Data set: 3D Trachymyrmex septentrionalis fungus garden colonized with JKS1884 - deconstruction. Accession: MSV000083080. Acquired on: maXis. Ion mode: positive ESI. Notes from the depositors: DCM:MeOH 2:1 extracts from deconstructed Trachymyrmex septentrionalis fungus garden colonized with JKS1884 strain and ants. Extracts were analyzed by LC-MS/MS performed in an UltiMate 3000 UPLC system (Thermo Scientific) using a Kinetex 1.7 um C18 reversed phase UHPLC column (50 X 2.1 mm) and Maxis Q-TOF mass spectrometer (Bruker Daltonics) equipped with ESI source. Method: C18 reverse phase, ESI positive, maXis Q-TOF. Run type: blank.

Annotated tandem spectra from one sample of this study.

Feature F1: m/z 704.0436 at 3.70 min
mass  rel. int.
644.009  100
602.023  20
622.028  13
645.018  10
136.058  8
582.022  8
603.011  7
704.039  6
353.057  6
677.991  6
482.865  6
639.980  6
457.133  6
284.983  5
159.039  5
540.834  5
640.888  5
Formula only (level 4): C19H21ClF3N3O20, [M+H]+.
Assigned peaks: m/z 704.039 C19H22ClF3N3O20+ (precursor) | m/z 639.980 C18H14ClF3NO19+ (loss of CH8N2O) | m/z 159.039 C5H10ClF2O+ | m/z 136.058 C5H8F2NO+

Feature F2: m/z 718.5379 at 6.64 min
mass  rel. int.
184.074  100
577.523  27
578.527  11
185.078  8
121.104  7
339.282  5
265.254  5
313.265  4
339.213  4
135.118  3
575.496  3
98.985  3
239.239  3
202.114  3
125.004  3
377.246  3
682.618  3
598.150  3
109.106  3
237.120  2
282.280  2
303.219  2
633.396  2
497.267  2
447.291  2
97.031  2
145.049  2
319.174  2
Ion formula C39H77NO8P+; adduct and structure open. Likely class: Glycerophospholipids. (p = 1.00).
Assigned peaks: m/z 577.523 C37H69O4+ | m/z 265.254 C18H33O+ | m/z 184.074 C5H15NO4P+

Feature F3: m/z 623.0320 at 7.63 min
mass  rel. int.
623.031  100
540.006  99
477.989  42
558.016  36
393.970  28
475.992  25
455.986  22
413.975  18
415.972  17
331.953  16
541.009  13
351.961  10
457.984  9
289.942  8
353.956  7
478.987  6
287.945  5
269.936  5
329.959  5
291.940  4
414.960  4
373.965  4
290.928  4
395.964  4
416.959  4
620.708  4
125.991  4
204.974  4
No annotation.

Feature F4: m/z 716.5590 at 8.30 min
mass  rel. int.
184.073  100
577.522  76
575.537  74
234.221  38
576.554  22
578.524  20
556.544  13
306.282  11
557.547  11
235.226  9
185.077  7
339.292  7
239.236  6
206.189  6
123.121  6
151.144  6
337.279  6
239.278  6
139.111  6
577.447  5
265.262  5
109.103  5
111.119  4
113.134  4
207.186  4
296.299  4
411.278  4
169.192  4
Formula only (level 4): ion C40H79NO7P+; adduct uncertain.
Assigned peaks: m/z 577.522 C37H69O4+ | m/z 556.544 C38H70NO+ | m/z 234.221 C16H28N+ | m/z 184.073 C5H15NO4P+ | m/z 113.134 C8H17+

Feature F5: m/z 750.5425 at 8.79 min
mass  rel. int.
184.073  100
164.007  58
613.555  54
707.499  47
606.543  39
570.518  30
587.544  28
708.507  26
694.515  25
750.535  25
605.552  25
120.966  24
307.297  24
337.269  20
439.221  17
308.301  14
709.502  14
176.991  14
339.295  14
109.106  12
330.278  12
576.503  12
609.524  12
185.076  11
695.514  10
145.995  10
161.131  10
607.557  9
Formula only (level 4): ion C43H77NO7P+; adduct uncertain.
Assigned peaks: m/z 708.507 C41H73O7P+• | m/z 707.499 C41H72O7P+ (loss of C2H5N) | m/z 694.515 C40H73NO6P+ (loss of C3H4O) | m/z 613.555 C41H73O3+ | m/z 606.543 C38H72NO4+ | m/z 605.552 C39H73O4+ | m/z 330.278 C22H36NO+ | m/z 184.073 C5H15NO4P+
